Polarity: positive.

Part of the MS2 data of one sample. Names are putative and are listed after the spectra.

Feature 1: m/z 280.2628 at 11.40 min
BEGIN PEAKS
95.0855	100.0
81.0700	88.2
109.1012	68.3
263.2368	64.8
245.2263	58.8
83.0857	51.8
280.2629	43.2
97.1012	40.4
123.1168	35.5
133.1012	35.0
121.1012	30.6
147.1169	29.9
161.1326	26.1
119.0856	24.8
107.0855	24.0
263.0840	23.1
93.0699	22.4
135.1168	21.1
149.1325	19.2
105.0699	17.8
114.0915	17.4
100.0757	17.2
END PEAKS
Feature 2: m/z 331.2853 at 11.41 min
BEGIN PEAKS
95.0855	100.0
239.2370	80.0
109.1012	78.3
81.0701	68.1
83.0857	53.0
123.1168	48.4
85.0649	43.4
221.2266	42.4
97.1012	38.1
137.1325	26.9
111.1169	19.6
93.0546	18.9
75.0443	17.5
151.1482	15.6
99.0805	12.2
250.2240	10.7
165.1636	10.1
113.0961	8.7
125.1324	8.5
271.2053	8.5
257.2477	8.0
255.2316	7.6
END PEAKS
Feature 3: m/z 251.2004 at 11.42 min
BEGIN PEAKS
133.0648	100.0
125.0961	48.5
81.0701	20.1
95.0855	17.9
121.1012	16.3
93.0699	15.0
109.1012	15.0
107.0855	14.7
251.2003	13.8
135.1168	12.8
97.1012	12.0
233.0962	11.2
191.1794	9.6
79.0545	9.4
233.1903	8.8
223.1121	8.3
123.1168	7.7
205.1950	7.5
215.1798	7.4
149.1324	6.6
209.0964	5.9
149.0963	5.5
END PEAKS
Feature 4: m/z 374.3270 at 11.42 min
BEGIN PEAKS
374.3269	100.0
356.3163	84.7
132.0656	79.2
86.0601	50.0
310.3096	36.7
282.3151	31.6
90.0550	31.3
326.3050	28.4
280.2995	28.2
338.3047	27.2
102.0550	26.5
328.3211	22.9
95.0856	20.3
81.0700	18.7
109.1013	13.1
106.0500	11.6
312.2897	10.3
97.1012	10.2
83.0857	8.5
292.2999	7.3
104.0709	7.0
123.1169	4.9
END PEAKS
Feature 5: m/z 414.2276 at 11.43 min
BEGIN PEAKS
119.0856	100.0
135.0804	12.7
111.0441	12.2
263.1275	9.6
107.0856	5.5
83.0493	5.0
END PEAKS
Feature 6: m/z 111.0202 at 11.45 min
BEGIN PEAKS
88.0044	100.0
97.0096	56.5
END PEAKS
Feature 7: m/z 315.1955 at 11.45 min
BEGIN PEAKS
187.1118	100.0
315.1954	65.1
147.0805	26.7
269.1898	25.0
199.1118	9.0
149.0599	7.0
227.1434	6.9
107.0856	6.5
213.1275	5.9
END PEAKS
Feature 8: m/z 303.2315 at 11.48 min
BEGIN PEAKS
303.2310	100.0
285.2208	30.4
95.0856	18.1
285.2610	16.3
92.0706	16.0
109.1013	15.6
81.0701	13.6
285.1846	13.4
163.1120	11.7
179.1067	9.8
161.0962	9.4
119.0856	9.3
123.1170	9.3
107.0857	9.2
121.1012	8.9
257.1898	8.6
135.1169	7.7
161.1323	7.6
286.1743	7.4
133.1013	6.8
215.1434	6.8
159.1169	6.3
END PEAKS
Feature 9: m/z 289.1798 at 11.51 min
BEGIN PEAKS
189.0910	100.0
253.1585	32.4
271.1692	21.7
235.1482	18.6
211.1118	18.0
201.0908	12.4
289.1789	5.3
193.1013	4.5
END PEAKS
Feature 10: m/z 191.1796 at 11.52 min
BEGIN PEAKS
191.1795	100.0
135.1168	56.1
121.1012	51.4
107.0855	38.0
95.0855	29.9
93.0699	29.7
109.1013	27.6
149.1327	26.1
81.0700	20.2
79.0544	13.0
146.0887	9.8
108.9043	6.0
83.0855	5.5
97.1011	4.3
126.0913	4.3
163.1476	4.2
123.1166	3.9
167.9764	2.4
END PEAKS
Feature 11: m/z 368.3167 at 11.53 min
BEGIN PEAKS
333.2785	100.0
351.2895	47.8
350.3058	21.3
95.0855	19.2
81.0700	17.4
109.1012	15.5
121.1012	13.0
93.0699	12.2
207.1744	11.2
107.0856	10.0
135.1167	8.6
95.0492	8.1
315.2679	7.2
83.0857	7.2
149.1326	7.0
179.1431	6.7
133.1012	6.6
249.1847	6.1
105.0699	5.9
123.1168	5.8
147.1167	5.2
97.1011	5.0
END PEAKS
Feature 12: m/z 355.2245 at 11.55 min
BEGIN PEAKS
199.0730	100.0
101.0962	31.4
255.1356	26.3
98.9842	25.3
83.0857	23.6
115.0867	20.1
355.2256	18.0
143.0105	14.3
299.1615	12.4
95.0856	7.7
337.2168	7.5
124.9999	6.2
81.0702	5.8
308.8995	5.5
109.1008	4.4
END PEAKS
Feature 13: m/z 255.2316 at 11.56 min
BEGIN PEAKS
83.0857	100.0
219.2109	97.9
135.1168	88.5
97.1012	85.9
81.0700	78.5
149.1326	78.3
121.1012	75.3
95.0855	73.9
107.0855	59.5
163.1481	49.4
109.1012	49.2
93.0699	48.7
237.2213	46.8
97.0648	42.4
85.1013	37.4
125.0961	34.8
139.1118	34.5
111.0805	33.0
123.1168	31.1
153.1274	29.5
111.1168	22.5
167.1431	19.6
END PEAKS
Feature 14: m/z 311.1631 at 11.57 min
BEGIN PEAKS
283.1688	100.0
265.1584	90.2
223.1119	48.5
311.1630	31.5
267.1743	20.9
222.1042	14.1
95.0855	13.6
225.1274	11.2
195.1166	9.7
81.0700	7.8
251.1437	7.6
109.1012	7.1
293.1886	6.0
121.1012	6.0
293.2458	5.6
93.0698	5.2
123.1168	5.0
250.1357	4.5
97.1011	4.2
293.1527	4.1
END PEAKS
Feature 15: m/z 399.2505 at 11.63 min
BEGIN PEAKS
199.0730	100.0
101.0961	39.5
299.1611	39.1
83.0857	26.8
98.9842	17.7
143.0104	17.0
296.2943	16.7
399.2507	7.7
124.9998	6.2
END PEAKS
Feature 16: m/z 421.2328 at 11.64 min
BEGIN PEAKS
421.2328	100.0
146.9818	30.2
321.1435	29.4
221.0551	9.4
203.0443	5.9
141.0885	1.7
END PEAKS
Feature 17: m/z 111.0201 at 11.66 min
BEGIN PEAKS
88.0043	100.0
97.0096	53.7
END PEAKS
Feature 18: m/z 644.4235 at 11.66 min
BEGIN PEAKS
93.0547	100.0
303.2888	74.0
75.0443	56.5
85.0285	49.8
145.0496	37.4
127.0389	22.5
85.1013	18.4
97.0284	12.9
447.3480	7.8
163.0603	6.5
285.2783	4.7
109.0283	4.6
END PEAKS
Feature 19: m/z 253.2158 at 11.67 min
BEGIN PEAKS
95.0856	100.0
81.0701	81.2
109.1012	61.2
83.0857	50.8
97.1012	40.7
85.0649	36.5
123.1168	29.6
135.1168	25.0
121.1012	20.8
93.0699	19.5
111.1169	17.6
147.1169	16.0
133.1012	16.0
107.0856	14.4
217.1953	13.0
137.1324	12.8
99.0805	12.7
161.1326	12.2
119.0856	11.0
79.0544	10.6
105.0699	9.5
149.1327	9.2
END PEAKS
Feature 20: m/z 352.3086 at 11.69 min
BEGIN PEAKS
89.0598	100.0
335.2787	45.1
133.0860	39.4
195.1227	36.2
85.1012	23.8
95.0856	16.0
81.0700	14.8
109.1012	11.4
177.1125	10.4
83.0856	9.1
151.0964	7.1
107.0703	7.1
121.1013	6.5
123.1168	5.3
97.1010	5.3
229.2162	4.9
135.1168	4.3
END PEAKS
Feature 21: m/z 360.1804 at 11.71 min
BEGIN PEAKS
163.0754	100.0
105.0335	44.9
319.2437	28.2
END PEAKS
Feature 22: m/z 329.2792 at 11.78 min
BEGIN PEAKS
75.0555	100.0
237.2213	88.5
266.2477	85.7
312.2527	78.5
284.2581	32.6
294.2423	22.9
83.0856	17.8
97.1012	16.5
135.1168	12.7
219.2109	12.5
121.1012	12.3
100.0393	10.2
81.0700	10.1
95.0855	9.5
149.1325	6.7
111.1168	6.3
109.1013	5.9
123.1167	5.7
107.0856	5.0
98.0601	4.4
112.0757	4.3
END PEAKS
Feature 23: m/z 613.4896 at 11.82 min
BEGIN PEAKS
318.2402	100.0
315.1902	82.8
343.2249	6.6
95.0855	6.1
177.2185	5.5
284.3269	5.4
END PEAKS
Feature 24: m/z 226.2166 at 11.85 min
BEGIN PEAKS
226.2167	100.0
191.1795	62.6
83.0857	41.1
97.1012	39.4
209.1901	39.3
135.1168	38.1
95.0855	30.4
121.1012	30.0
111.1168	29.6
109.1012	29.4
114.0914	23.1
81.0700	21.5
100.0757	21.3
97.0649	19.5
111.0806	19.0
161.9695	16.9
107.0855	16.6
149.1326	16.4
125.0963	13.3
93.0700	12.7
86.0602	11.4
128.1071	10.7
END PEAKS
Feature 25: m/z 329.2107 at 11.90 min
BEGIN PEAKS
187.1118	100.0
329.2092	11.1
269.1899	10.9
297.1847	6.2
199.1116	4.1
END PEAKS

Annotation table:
1 (280.2628): Composition C18H34NO+; not identified further. Class: Fatty Acyls. (p = 0.99).
Peak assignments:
81.0700 = C6H9+
83.0857 = C6H11+
93.0699 = C7H9+
95.0855 = C7H11+
97.1012 = C7H13+
100.0757 = C5H10NO+
105.0699 = C8H9+
107.0855 = C8H11+
109.1012 = C8H13+
114.0915 = C6H12NO+
119.0856 = C9H11+
121.1012 = C9H13+
123.1168 = C9H15+
133.1012 = C10H13+
135.1168 = C10H15+
147.1169 = C11H15+
149.1325 = C11H17+
245.2263 = C18H29+
263.2368 = C18H31O+
280.2629 = C18H34NO+ (precursor)
2 (331.2853): C19H39O4+; most likely C19H38O4 as [M+H]+. No structure assigned.
Peak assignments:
75.0443 = C3H7O2+
81.0701 = C6H9+
83.0857 = C6H11+
85.0649 = C5H9O+
93.0546 = C3H9O3+
95.0855 = C7H11+
97.1012 = C7H13+
99.0805 = C6H11O+
109.1012 = C8H13+
111.1169 = C8H15+
113.0961 = C7H13O+
123.1168 = C9H15+
125.1324 = C9H17+
137.1325 = C10H17+
151.1482 = C11H19+
165.1636 = C12H21+
221.2266 = C16H29+
239.2370 = C16H31O+
255.2316 = C16H31O2+
257.2477 = C16H33O2+
3 (251.2004): Composition C16H27O2+; not identified further. (p = 1.00).
Peak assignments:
79.0545 = C6H7+
81.0701 = C6H9+
93.0699 = C7H9+
95.0855 = C7H11+
97.1012 = C7H13+
107.0855 = C8H11+
109.1012 = C8H13+
121.1012 = C9H13+
123.1168 = C9H15+
125.0961 = C8H13O+
133.0648 = C9H9O+
135.1168 = C10H15+
149.0963 = C10H13O+
149.1324 = C11H17+
191.1794 = C14H23+
205.1950 = C15H25+
215.1798 = C16H23+
233.1903 = C16H25O+
251.2003 = C16H27O2+ (precursor)
4 (374.3270): C21H44NO4+; most likely C21H43NO4 as [M+H]+. No structure assigned. Class: Carboxylic acids and derivatives.
Possible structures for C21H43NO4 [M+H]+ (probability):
0.20 CCCCCCCCCCCCCCCC(O)C(CO)NC(C)C(=O)O (in silico)
0.80 other
Peak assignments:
81.0700 = C6H9+
83.0857 = C6H11+
86.0601 = C4H8NO+
90.0550 = C3H8NO2+
95.0856 = C7H11+
97.1012 = C7H13+
102.0550 = C4H8NO2+
104.0709 = C4H10NO2+
106.0500 = C3H8NO3+
109.1013 = C8H13+
123.1169 = C9H15+
132.0656 = C5H10NO3+
280.2995 = C19H38N+
282.3151 = C19H40N+
292.2999 = C20H38N+
310.3096 = C20H40NO+
312.2897 = C19H38NO2+
326.3050 = C20H40NO2+
328.3211 = C20H42NO2+
338.3047 = C21H40NO2+
356.3163 = C21H42NO3+
374.3269 = C21H44NO4+ (precursor)
5 (414.2276): Composition C24H32NO5+; not identified further.
Peak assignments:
83.0493 = C5H7O+
107.0856 = C8H11+
111.0441 = C6H7O2+
119.0856 = C9H11+
135.0804 = C9H11O+
263.1275 = C15H19O4+
6 (111.0202): Unknown.
7 (315.1955): C20H26O3, seen as [M+H]+. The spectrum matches 1,4a-dimethyl-9-oxo-7-propan-2-yl-3,4,10,10a-tetrahydro-2H-phenanthrene-1-carboxylic acid, CC(C)c1ccc2c(c1)C(=O)CC1C(C)(C(=O)O)CCCC21C (MSI level 2). Belongs to Prenol lipids.
Peak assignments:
147.0805 = C10H11O+
187.1118 = C13H15O+
199.1118 = C14H15O+
213.1275 = C15H17O+
227.1434 = C16H19O+
269.1898 = C19H25O+
315.1954 = C20H27O3+ (precursor)
8 (303.2315): Composition C20H31O2+; not identified further.
Peak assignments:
81.0701 = C6H9+
95.0856 = C7H11+
107.0857 = C8H11+
109.1013 = C8H13+
119.0856 = C9H11+
121.1012 = C9H13+
123.1170 = C9H15+
133.1013 = C10H13+
135.1169 = C10H15+
159.1169 = C12H15+
161.0962 = C11H13O+
161.1323 = C12H17+
163.1120 = C11H15O+
179.1067 = C11H15O2+
215.1434 = C15H19O+
257.1898 = C18H25O+
285.2208 = C20H29O+
303.2310 = C20H31O2+ (precursor)
9 (289.1798): Composition C18H25O3+; not identified further. (p = 1.00).
Peak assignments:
189.0910 = C12H13O2+
193.1013 = C15H13+
201.0908 = C13H13O2+
211.1118 = C15H15O+
235.1482 = C18H19+
253.1585 = C18H21O+
271.1692 = C18H23O2+
289.1789 = C18H25O3+ (precursor)
10 (191.1796): Composition C14H23+; not identified further. (p = 1.00).
Peak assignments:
79.0544 = C6H7+
81.0700 = C6H9+
83.0855 = C6H11+
93.0699 = C7H9+
95.0855 = C7H11+
97.1011 = C7H13+
107.0855 = C8H11+
109.1013 = C8H13+
121.1012 = C9H13+
123.1166 = C9H15+
135.1168 = C10H15+
149.1327 = C11H17+
163.1476 = C12H19+
191.1795 = C14H23+ (precursor)
11 (368.3167): Composition C22H42NO3+; not identified further. (p = 1.00).
Peak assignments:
81.0700 = C6H9+
83.0857 = C6H11+
93.0699 = C7H9+
95.0492 = C6H7O+
95.0855 = C7H11+
97.1011 = C7H13+
105.0699 = C8H9+
107.0856 = C8H11+
109.1012 = C8H13+
121.1012 = C9H13+
123.1168 = C9H15+
133.1012 = C10H13+
135.1167 = C10H15+
147.1167 = C11H15+
149.1326 = C11H17+
179.1431 = C12H19O+
207.1744 = C14H23O+
315.2679 = C22H35O+
333.2785 = C22H37O2+
350.3058 = C22H40NO2+
351.2895 = C22H39O3+
12 (355.2245): C16H36O6P+; most likely C16H35O6P as [M+H]+. No structure assigned. Class: Organic phosphoric acids and derivatives. (p = 0.97).
Possible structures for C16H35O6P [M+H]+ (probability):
0.22 CCCCOCCOP(=O)(OCCCC)OCCOCCCC (in silico)
0.78 other
Peak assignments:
81.0702 = C6H9+
83.0857 = C6H11+
95.0856 = C7H11+
98.9842 = H4O4P+
101.0962 = C6H13O+
109.1008 = C8H13+
124.9999 = C2H6O4P+
143.0105 = C2H8O5P+
199.0730 = C6H16O5P+
255.1356 = C10H24O5P+
299.1615 = C12H28O6P+
355.2256 = C16H36O6P+ (precursor)
13 (255.2316): Composition C16H31O2+; not identified further. Class: Fatty Acyls.
Peak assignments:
81.0700 = C6H9+
83.0857 = C6H11+
85.1013 = C6H13+
93.0699 = C7H9+
95.0855 = C7H11+
97.0648 = C6H9O+
97.1012 = C7H13+
107.0855 = C8H11+
109.1012 = C8H13+
111.0805 = C7H11O+
111.1168 = C8H15+
121.1012 = C9H13+
123.1168 = C9H15+
125.0961 = C8H13O+
135.1168 = C10H15+
139.1118 = C9H15O+
153.1274 = C10H17O+
167.1431 = C11H19O+
219.2109 = C16H27+
237.2213 = C16H29O+
14 (311.1631): Composition C20H23O3+; not identified further.
Peak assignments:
81.0700 = C6H9+
93.0698 = C7H9+
95.0855 = C7H11+
97.1011 = C7H13+
109.1012 = C8H13+
121.1012 = C9H13+
123.1168 = C9H15+
195.1166 = C15H15+
222.1042 = C16H14O+•
223.1119 = C16H15O+
225.1274 = C16H17O+
251.1437 = C18H19O+
265.1584 = C19H21O+
267.1743 = C19H23O+
283.1688 = C19H23O2+
293.1527 = C20H21O2+
311.1630 = C20H23O3+ (precursor)
15 (399.2505): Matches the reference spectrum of Tri(butoxyethyl)phosphate. Formula C18H39O7P, ion [M+H]+, structure CCCCOCCOP(=O)(OCCOCCCC)OCCOCCCC.
Peak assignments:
83.0857 = C6H11+
98.9842 = H4O4P+
101.0961 = C6H13O+ (*CCOCCCC)
124.9998 = C2H6O4P+
143.0104 = C2H8O5P+
199.0730 = C6H16O5P+
299.1611 = C12H28O6P+ (*OP(=O)(OCCOCCCC)OCCOCCCC)
399.2507 = C18H40O7P+ (precursor)
16 (421.2328): C18H39NaO7P+; most likely C18H39O7P as [M+Na]+. No structure assigned. Class: Organic phosphoric acids and derivatives. (p = 1.00).
Possible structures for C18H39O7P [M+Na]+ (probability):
0.17 Tri(butoxyethyl)phosphate, CCCCOCCOP(=O)(OCCOCCCC)OCCOCCCC
0.83 other
Peak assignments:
141.0885 = C6H14NaO2+
146.9818 = C2H5NaO4P+
203.0443 = C6H13NaO4P+
221.0551 = C6H15NaO5P+
321.1435 = C12H27NaO6P+
421.2328 = C18H39NaO7P+ (precursor)
17 (111.0201): No confident match or formula.
18 (644.4235): C30H62NO13+; most likely C30H58O13 as [M+NH4]+. No structure assigned. Class: Glycerolipids.
Possible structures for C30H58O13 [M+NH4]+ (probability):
0.13 CCCCCCCCCCCCCCCOCC(O)COC1OC(CO)C(O)C(OC2OC(CO)C(O)C(O)C2O)C1O
0.11 GGL 2, CCC(C)CCCCCCCCCCCOCC(O)COC1OC(CO)C(O)C(OC2OC(CO)C(O)C(O)C2O)C1O
0.76 other
Peak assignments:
75.0443 = C3H7O2+
85.0285 = C4H5O2+
85.1013 = C6H13+
93.0547 = C3H9O3+
97.0284 = C5H5O2+
109.0283 = C6H5O2+
127.0389 = C6H7O3+
145.0496 = C6H9O4+
163.0603 = C6H11O5+
285.2783 = C18H37O2+
303.2888 = C18H39O3+
447.3480 = C28H47O4+
19 (253.2158): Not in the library, but it fragments like FA 20:2 offset by -56.0626 = -C4H8. 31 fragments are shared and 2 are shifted. Ion C16H29O2+, neutral C16H28O2. Likely change: C4H8 fewer (shorter chain).
Peak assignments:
79.0544 = C6H7+
81.0701 = C6H9+
83.0857 = C6H11+
85.0649 = C5H9O+
93.0699 = C7H9+
95.0856 = C7H11+
97.1012 = C7H13+
99.0805 = C6H11O+
105.0699 = C8H9+
107.0856 = C8H11+
109.1012 = C8H13+
111.1169 = C8H15+
119.0856 = C9H11+
121.1012 = C9H13+
123.1168 = C9H15+
133.1012 = C10H13+
135.1168 = C10H15+
137.1324 = C10H17+
149.1327 = C11H17+
217.1953 = C16H25+
20 (352.3086): C18H42NO5+; most likely C18H38O5 as [M+NH4]+. No structure assigned. Class: Organooxygen compounds.
Possible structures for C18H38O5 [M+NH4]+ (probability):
0.37 2-[2-[2-(2-decoxyethoxy)ethoxy]ethoxy]ethanol, CCCCCCCCCCOCCOCCOCCOCCO
0.05 2-[2-[2-[2-(8-methylnonoxy)ethoxy]ethoxy]ethoxy]ethanol, CC(C)CCCCCCCOCCOCCOCCOCCO
0.58 other
Peak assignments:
81.0700 = C6H9+
83.0856 = C6H11+
85.1012 = C6H13+
95.0856 = C7H11+
97.1010 = C7H13+
107.0703 = C4H11O3+
109.1012 = C8H13+
121.1013 = C9H13+
123.1168 = C9H15+
135.1168 = C10H15+
151.0964 = C6H15O4+
195.1227 = C8H19O5+
335.2787 = C18H39O5+
21 (360.1804): Composition C20H26NO5+; not identified further. (p = 0.99).
Peak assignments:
105.0335 = C7H5O+
163.0754 = C10H11O2+
22 (329.2792): C18H37N2O3+; most likely C18H36N2O3 as [M+H]+. No structure assigned.
Peak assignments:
75.0555 = C2H7N2O+
81.0700 = C6H9+
83.0856 = C6H11+
95.0855 = C7H11+
97.1012 = C7H13+
98.0601 = C5H8NO+
100.0393 = C4H6NO2+
107.0856 = C8H11+
109.1013 = C8H13+
111.1168 = C8H15+
112.0757 = C6H10NO+
121.1012 = C9H13+
123.1167 = C9H15+
135.1168 = C10H15+
149.1325 = C11H17+
219.2109 = C16H27+
237.2213 = C16H29O+
266.2477 = C17H32NO+
284.2581 = C17H34NO2+
294.2423 = C18H32NO2+
312.2527 = C18H34NO3+
23 (613.4896): Unassigned.
24 (226.2166): Tentative composition C14H28NO+. (p = 0.85).
Peak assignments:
81.0700 = C6H9+
83.0857 = C6H11+
86.0602 = C4H8NO+
93.0700 = C7H9+
95.0855 = C7H11+
97.0649 = C6H9O+
97.1012 = C7H13+
100.0757 = C5H10NO+
107.0855 = C8H11+
109.1012 = C8H13+
111.0806 = C7H11O+
111.1168 = C8H15+
114.0914 = C6H12NO+
121.1012 = C9H13+
125.0963 = C8H13O+
128.1071 = C7H14NO+
149.1326 = C11H17+
191.1795 = C14H23+
209.1901 = C14H25O+
226.2167 = C14H28NO+ (precursor)
25 (329.2107): Composition C21H29O3+; not identified further. Class: Prenol lipids.
Peak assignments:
187.1118 = C13H15O+
199.1116 = C14H15O+
269.1899 = C19H25O+
297.1847 = C20H25O2+
329.2092 = C21H29O3+ (precursor)
